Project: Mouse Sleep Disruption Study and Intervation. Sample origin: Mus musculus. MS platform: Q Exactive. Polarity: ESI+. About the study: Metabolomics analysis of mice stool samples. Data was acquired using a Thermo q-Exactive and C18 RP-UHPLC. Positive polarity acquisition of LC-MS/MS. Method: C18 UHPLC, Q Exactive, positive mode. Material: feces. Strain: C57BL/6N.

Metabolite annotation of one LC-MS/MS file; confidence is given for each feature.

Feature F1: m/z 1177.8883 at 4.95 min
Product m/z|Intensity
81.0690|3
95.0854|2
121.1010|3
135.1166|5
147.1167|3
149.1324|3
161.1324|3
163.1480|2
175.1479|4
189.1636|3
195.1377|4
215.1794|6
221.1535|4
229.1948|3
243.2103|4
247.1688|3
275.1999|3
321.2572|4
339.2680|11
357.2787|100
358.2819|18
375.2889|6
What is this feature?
Not annotated.

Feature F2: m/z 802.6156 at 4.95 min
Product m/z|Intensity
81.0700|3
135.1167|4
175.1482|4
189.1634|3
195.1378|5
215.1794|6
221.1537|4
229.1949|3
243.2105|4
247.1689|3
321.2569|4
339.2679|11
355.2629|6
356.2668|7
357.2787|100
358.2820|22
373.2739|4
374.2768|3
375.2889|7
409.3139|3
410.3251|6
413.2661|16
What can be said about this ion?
Ion formula C48H84NO8+; adduct and structure open. Another ion of the same compound would help confirm this.
Assigned peaks: 410.3251 = C24H44NO4+; 375.2889 = C24H39O3+; 357.2787 = C24H37O2+; 355.2629 = C24H35O2+; 339.2679 = C24H35O+; 321.2569 = C24H33+; 221.1537 = C14H21O2+; 215.1794 = C16H23+; 195.1378 = C12H19O2+; 135.1167 = C10H15+

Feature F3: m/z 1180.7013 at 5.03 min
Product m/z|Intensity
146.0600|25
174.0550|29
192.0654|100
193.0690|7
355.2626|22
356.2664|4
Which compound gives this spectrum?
Ion C68H98N3O14+, likely [2M+NH4]+ of C34H47NO7; structure open. Another ion of the same compound would help confirm this.
Assigned peaks: 355.2626 = C24H35O2+; 192.0654 = C10H10NO3+; 174.0550 = C10H8NO2+; 146.0600 = C9H8NO+

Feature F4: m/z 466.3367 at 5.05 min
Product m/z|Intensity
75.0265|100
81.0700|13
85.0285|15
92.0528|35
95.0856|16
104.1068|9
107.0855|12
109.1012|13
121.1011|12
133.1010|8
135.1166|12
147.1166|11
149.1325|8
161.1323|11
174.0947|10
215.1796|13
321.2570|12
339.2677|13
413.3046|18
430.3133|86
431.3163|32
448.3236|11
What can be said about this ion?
Ion C27H48NO3S+, likely [M+H]+ of C27H47NO3S; structure open.
Assigned peaks: 448.3236 = C27H46NO2S+ (loss of H2O); 430.3133 = C27H44NOS+ (loss of 2 H2O); 339.2677 = C24H35O+; 321.2570 = C24H33+; 215.1796 = C16H23+; 174.0947 = C8H16NOS+; 161.1323 = C12H17+; 149.1325 = C11H17+; 147.1166 = C11H15+; 135.1166 = C10H15+; 133.1010 = C10H13+; 121.1011 = C9H13+; 109.1012 = C8H13+; 107.0855 = C8H11+; 104.1068 = C5H14NO+; 95.0856 = C7H11+; 92.0528 = C3H10NS+; 85.0285 = C4H5O2+; 81.0700 = C6H9+; 75.0265 = C3H7S+
Ranked candidates for C27H47NO3S [M+H]+: CSCCNC(=O)CCC(C)C1CCC2C3CCC4CC(O)CCC4(C)C3CC(O)C12C, p=16%; CSCCNC(=O)CCC(C)C1CCC2C3C(O)CC4CC(O)CCC4(C)C3CCC12C, p=11%; CSCCNC(=O)CCC(C)C1CCC2C3CC(O)C4CC(O)CCC4(C)C3CCC12C (in silico), p=3%; something else, p=70%

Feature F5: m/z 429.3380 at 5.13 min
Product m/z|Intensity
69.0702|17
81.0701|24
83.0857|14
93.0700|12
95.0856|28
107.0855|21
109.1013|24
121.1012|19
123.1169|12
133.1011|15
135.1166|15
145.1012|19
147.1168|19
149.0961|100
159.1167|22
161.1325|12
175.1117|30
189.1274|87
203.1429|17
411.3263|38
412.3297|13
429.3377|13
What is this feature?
Ion formula C28H45O3+; adduct and structure open.
Assigned peaks: 429.3377 = precursor; 411.3263 = C28H43O2+ (loss of H2O); 203.1429 = C14H19O+; 189.1274 = C13H17O+; 175.1117 = C12H15O+; 161.1325 = C12H17+; 159.1167 = C12H15+; 149.0961 = C10H13O+; 147.1168 = C11H15+; 145.1012 = C11H13+; 135.1166 = C10H15+; 133.1011 = C10H13+; 123.1169 = C9H15+; 121.1012 = C9H13+; 109.1013 = C8H13+; 107.0855 = C8H11+; 95.0856 = C7H11+; 93.0700 = C7H9+; 83.0857 = C6H11+; 81.0701 = C6H9+; 69.0702 = C5H9+
Ranked candidates for C28H44O3 [M+H]+: Ergosterol peroxide, CC(C)C(C)C=CC(C)C1CCC2C1(C)CCC1C23C=CC2(CC(O)CCC12C)OO3, p=7%; 4-carboxyzymosterol, CC(C)=CCCC(C)C1CCC2C3=C(CCC21C)C1(C)CCC(O)C(C(=O)O)C1CC3, p=5%; C=C(CCC(C)C1CCC2C3C(=O)C=C4CC(O)CCC4(C)C3CCC12C)C(C)(C)O, p=3%; something else, p=85%

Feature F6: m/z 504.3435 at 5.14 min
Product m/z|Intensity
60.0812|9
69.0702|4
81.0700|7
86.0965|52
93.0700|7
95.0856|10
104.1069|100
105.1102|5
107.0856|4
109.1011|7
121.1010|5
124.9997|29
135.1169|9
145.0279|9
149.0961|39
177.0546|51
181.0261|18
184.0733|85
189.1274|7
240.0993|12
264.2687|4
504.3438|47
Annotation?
Ion formula C26H51NO6P+; adduct and structure open.
Assigned peaks: 504.3438 = precursor; 264.2687 = C18H34N+; 240.0993 = C8H19NO5P+; 189.1274 = C13H17O+; 184.0733 = C5H15NO4P+; 181.0261 = C5H10O5P+; 177.0546 = C10H9O3+; 149.0961 = C10H13O+; 145.0279 = C9H5O2+; 135.1169 = C10H15+; 124.9997 = C2H6O4P+; 121.1010 = C9H13+; 109.1011 = C8H13+; 107.0856 = C8H11+; 104.1069 = C5H14NO+; 95.0856 = C7H11+; 93.0700 = C7H9+; 86.0965 = C5H12N+; 81.0700 = C6H9+; 69.0702 = C5H9+; 60.0812 = C3H10N+

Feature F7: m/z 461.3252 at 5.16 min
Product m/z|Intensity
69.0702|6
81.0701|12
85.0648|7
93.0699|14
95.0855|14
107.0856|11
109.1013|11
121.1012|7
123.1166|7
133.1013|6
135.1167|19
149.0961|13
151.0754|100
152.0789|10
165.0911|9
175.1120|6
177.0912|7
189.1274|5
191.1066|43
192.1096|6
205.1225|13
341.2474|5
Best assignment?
Ion C28H45O5+, likely [M+H]+ of C28H44O5; structure open.
Assigned peaks: 341.2474 = C23H33O2+; 205.1225 = C13H17O2+; 191.1066 = C12H15O2+; 189.1274 = C13H17O+; 177.0912 = C11H13O2+; 175.1120 = C12H15O+; 165.0911 = C10H13O2+; 151.0754 = C9H11O2+; 149.0961 = C10H13O+; 135.1167 = C10H15+; 133.1013 = C10H13+; 123.1166 = C9H15+; 121.1012 = C9H13+; 109.1013 = C8H13+; 107.0856 = C8H11+; 95.0855 = C7H11+; 93.0699 = C7H9+; 85.0648 = C5H9O+; 81.0701 = C6H9+; 69.0702 = C5H9+
